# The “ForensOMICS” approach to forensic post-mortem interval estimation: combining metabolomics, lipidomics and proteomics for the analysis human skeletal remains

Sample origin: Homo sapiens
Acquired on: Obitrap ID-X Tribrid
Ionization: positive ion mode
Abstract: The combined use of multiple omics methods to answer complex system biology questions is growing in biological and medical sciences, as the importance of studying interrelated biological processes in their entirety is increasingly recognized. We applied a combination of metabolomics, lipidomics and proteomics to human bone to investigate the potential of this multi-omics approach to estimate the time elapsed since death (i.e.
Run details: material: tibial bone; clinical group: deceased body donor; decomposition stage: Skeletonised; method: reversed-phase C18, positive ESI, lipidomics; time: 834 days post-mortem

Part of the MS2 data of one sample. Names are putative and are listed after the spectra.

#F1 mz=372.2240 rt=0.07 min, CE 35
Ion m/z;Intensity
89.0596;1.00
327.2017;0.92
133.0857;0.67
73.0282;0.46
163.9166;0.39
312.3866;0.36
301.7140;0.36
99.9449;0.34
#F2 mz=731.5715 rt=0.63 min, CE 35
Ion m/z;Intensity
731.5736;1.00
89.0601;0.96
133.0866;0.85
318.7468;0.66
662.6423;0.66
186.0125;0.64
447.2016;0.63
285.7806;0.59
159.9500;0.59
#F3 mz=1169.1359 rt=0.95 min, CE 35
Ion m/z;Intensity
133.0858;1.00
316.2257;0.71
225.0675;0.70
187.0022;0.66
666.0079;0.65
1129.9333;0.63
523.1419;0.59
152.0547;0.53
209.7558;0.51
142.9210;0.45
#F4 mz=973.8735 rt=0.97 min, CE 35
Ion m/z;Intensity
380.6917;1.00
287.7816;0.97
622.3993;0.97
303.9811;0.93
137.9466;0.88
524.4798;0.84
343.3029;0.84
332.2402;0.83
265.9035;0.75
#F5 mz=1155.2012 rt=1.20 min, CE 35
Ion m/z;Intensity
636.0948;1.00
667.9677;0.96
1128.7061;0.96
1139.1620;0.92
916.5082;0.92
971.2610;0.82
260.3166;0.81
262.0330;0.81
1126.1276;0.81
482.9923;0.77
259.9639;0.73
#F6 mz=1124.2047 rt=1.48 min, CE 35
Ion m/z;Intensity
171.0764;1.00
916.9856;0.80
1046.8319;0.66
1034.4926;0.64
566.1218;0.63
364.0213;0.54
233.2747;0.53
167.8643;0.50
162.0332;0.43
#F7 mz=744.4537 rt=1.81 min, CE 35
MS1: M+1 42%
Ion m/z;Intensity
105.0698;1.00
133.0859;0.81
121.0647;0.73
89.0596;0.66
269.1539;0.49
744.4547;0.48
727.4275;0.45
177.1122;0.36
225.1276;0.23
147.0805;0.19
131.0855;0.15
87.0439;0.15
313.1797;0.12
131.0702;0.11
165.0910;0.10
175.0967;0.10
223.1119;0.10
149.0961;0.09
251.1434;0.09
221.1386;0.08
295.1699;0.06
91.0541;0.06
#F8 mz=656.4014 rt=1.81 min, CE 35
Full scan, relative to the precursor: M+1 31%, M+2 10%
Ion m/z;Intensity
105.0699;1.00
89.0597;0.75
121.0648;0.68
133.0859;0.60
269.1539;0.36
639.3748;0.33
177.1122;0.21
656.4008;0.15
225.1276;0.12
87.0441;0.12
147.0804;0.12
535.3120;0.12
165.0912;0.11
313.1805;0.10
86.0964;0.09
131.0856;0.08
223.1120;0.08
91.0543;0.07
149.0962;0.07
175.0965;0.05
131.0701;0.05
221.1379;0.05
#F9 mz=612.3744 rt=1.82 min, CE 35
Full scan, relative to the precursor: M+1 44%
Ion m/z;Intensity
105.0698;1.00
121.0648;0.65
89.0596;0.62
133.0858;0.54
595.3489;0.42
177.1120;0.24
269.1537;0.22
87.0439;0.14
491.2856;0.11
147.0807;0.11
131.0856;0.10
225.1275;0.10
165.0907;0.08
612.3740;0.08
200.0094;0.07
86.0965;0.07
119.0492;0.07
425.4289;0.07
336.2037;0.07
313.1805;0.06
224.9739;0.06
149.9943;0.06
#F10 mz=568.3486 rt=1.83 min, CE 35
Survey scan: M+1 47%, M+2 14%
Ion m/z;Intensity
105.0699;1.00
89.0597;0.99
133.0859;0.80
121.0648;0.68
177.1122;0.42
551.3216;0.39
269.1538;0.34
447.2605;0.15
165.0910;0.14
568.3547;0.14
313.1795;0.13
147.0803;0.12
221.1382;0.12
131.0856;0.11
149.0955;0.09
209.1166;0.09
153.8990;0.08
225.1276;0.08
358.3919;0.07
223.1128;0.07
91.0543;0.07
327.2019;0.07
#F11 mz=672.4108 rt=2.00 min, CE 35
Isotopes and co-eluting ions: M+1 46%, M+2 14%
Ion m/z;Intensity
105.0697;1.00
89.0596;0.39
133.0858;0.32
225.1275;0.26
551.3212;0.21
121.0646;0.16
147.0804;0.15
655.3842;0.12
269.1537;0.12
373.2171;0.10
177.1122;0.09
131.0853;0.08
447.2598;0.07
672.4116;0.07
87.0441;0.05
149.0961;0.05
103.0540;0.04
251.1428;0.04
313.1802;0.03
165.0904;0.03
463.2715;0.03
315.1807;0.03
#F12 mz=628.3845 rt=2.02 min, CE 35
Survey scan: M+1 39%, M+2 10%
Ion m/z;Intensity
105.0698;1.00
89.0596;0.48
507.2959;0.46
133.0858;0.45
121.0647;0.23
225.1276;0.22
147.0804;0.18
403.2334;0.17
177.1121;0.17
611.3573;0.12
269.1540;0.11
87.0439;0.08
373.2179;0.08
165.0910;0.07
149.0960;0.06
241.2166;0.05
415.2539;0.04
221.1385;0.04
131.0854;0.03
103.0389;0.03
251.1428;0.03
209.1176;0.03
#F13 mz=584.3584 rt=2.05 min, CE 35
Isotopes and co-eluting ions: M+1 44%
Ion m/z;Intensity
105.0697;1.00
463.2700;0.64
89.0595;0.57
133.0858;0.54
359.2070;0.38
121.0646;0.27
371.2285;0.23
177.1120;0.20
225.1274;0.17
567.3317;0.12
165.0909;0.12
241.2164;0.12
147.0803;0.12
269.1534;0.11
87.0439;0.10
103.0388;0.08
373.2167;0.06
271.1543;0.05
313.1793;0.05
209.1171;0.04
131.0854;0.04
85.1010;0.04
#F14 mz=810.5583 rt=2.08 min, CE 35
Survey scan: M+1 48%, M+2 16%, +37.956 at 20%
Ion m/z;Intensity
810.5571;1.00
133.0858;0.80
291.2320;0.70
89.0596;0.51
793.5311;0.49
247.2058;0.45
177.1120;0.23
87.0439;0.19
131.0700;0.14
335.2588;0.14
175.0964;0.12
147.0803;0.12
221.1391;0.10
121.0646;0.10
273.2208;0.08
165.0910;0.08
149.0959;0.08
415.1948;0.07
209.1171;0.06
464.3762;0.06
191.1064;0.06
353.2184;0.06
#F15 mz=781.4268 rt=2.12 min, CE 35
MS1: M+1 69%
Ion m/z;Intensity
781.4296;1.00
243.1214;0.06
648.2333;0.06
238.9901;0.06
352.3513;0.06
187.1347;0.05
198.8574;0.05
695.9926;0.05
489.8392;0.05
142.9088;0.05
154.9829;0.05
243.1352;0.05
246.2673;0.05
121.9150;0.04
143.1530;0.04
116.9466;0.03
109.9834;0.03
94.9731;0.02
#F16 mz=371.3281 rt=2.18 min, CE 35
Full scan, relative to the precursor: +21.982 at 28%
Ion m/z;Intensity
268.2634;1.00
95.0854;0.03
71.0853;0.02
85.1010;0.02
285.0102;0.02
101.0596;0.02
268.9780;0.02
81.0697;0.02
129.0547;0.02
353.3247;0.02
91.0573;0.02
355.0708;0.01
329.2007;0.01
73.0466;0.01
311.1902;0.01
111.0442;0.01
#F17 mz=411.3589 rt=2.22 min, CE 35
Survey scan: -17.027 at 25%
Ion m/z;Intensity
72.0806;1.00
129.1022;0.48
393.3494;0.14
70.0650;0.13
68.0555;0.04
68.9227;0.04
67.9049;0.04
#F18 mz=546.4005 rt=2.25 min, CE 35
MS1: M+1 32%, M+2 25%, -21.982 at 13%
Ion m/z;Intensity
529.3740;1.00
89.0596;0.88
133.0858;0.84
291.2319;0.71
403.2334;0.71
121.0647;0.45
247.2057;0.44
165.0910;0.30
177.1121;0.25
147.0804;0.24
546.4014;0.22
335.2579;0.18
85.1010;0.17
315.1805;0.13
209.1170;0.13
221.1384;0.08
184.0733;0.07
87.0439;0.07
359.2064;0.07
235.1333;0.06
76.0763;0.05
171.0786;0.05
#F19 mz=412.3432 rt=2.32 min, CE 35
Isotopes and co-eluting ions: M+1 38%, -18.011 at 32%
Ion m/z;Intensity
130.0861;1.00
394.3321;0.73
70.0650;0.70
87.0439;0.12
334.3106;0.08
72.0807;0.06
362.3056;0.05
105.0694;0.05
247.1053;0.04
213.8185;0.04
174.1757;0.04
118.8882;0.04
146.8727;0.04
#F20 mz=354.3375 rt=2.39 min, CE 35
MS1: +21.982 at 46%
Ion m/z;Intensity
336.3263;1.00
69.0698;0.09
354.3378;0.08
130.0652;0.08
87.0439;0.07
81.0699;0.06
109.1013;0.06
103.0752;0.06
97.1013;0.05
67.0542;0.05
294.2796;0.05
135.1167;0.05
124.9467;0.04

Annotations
F1 (372.2240): C15H34NO9+; most likely C15H30O9 as [M+NH4]+. No structure assigned. Class: Carboxylic acids and derivatives.
Assigned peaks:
327.2017 C14H31O8+ loss of CH3NO
89.0596 C4H9O2+
73.0282 C3H5O2+
Possible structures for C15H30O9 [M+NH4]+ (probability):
0.22 O=COCCOCCOCCOCCOCCOCCOCCO (in silico)
0.05 O=C(O)CCOCCOCCOCCOCCOCCOCCO
0.73 other
F2 (731.5715): Not annotated.
F3 (1169.1359): No confident match or formula.
F4 (973.8735): Unassigned.
F5 (1155.2012): No annotation.
F6 (1124.2047): Unassigned.
F7 (744.4537): C38H66NO13+; most likely C38H62O13 as [M+NH4]+. No structure assigned.
Assigned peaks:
744.4547 C38H66NO13+ (precursor)
727.4275 C38H63O13+ loss of NH3
313.1797 C20H25O3+
295.1699 C20H23O2+
269.1539 C18H21O2+
251.1434 C18H19O+
225.1276 C16H17O+
223.1119 C16H15O+
221.1386 C10H21O5+
177.1122 C8H17O4+
175.0967 C8H15O4+
165.0910 C10H13O2+
149.0961 C10H13O+
147.0805 C10H11O+
131.0855 C10H11+
131.0702 C6H11O3+
121.0647 C8H9O+
105.0698 C8H9+
91.0541 C7H7+
89.0596 C4H9O2+
87.0439 C4H7O2+
F8 (656.4014): C34H58NO11+; most likely C34H54O11 as [M+NH4]+. No structure assigned.
Assigned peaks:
656.4008 C34H58NO11+ (precursor)
639.3748 C34H55O11+ loss of NH3
535.3120 C26H47O11+ loss of C8H11N
313.1805 C20H25O3+
269.1539 C18H21O2+
225.1276 C16H17O+
223.1120 C16H15O+
221.1379 C10H21O5+
177.1122 C8H17O4+
175.0965 C8H15O4+
165.0912 C10H13O2+
149.0962 C10H13O+
147.0804 C10H11O+
131.0856 C10H11+
131.0701 C6H11O3+
121.0648 C8H9O+
105.0699 C8H9+
91.0543 C7H7+
89.0597 C4H9O2+
87.0441 C4H7O2+
Possible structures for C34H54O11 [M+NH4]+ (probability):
0.08 CC(c1ccccc1)c1ccc(OCCOCCOCCOCCOCCOCCOCCOCCOCCOCCO)cc1 (in silico)
0.03 CC(c1ccccc1)c1ccccc1OCCOCCOCCOCCOCCOCCOCCOCCOCCOCCO (in silico)
0.89 other
F9 (612.3744): The ion is C32H54NO10+.
Assigned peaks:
612.3740 C32H54NO10+ (precursor)
595.3489 C32H51O10+ loss of NH3
491.2856 C24H43O10+ loss of C8H11N
313.1805 C20H25O3+
269.1537 C18H21O2+
225.1275 C16H17O+
177.1120 C8H17O4+
165.0907 C10H13O2+
147.0807 C10H11O+
131.0856 C10H11+
121.0648 C8H9O+
119.0492 C8H7O+
105.0698 C8H9+
89.0596 C4H9O2+
87.0439 C4H7O2+
F10 (568.3486): C30H50NO9+; most likely C30H46O9 as [M+NH4]+. No structure assigned.
Assigned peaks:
551.3216 C30H47O9+ loss of NH3
447.2605 C25H37NO6+•
327.2019 C14H31O8+
269.1538 C18H21O2+
225.1276 C16H17O+
221.1382 C10H21O5+
209.1166 C12H17O3+
177.1122 C8H17O4+
165.0910 C10H13O2+
149.0955 C10H13O+
147.0803 C10H11O+
131.0856 C10H11+
121.0648 C8H9O+
105.0699 C8H9+
91.0543 C7H7+
89.0597 C4H9O2+
Possible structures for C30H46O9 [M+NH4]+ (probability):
0.10 CC(c1ccccc1)c1ccc(OCCOCCOCCOCCOCCOCCOCCOCCO)cc1 (in silico)
0.90 other
F11 (672.4108): Ion formula probably C38H58NO9+.
Assigned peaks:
672.4116 C38H58NO9+ (precursor)
655.3842 C38H55O9+ loss of NH3
551.3212 C30H47O9+ loss of C8H11N
447.2598 C22H39O9+
269.1537 C18H21O2+
251.1428 C18H19O+
225.1275 C16H17O+
149.0961 C10H13O+
147.0804 C10H11O+
131.0853 C10H11+
121.0646 C8H9O+
105.0697 C8H9+
103.0540 C8H7+
87.0441 C4H7O2+
F12 (628.3845): Ion formula probably C36H54NO8+.
Assigned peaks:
611.3573 C36H51O8+ loss of NH3
507.2959 C28H43O8+ loss of C8H11N
403.2334 C20H35O8+
269.1540 C18H21O2+
241.2166 C15H29O2+
225.1276 C16H17O+
165.0910 C10H13O2+
149.0960 C10H13O+
147.0804 C10H11O+
121.0647 C8H9O+
105.0698 C8H9+
87.0439 C4H7O2+
F13 (584.3584): The ion is best explained as C34H50NO7+.
Assigned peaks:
567.3317 C34H47O7+ loss of NH3
463.2700 C26H39O7+ loss of C8H11N
359.2070 C18H31O7+
313.1793 C20H25O3+
271.1543 C14H23O5+
269.1534 C18H21O2+
241.2164 C15H29O2+
225.1274 C16H17O+
209.1171 C12H17O3+
165.0909 C10H13O2+
147.0803 C10H11O+
121.0646 C8H9O+
105.0697 C8H9+
103.0388 C4H7O3+
87.0439 C4H7O2+
F14 (810.5583): C41H80NO14+; most likely C41H76O14 as [M+NH4]+. No structure assigned. Class: Phenol ethers.
Assigned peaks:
810.5571 C41H80NO14+ (precursor)
793.5311 C41H77O14+ loss of NH3
415.1948 C20H31O9+
335.2588 C21H35O3+
291.2320 C19H31O2+
273.2208 C19H29O+
247.2058 C17H27O+
221.1391 C10H21O5+
209.1171 C12H17O3+
191.1064 C12H15O2+
177.1120 C8H17O4+
175.0964 C8H15O4+
165.0910 C10H13O2+
149.0959 C10H13O+
147.0803 C10H11O+
131.0700 C6H11O3+
121.0646 C8H9O+
89.0596 C4H9O2+
87.0439 C4H7O2+
Possible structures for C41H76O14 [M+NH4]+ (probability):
0.50 CCCCCCCCCc1ccc(OCCOCCOCCOCCOCCOCCOCCOCCOCCOCCOCCOCCOCCO)cc1
0.50 other
F15 (781.4268): Not annotated.
F16 (371.3281): The ion is C21H43N2O3+.
Assigned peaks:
268.2634 C17H34NO+ loss of C4H9NO2
F17 (411.3589): Level 4: C24H46N2O3 | [M+H]+.
Assigned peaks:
129.1022 C6H13N2O+
72.0806 C4H10N+
70.0650 C4H8N+
F18 (546.4005): The ion is C29H56NO8+. Class: Benzene and substituted derivatives.
Assigned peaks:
546.4014 C29H56NO8+ (precursor)
529.3740 C29H53O8+ loss of NH3
403.2334 C20H35O8+ loss of C9H21N
359.2064 C18H31O7+ loss of C11H25NO
315.1805 C16H27O6+
291.2319 C19H31O2+
247.2057 C17H27O+
235.1333 C14H19O3+
209.1170 C12H17O3+
165.0910 C10H13O2+
147.0804 C10H11O+
121.0647 C8H9O+
87.0439 C4H7O2+
85.1010 C6H13+
F19 (412.3432): Ion formula probably C24H46NO4+.
Assigned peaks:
394.3321 C24H44NO3+ loss of H2O
362.3056 C23H40NO2+ loss of CH6O2
334.3106 C22H40NO+ loss of C2H6O3
130.0861 C6H12NO2+
105.0694 C8H9+
87.0439 C4H7O2+
72.0807 C4H10N+
70.0650 C4H8N+
F20 (354.3375): C22H44NO2+; most likely C22H43NO2 as [M+H]+. No structure assigned.
Assigned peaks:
354.3378 C22H44NO2+ (precursor)
336.3263 C22H42NO+ loss of H2O
294.2796 C19H36NO+ loss of C3H8O
135.1167 C10H15+
109.1013 C8H13+
103.0752 C5H11O2+
97.1013 C7H13+
87.0439 C4H7O2+
81.0699 C6H9+
69.0698 C5H9+
67.0542 C5H7+
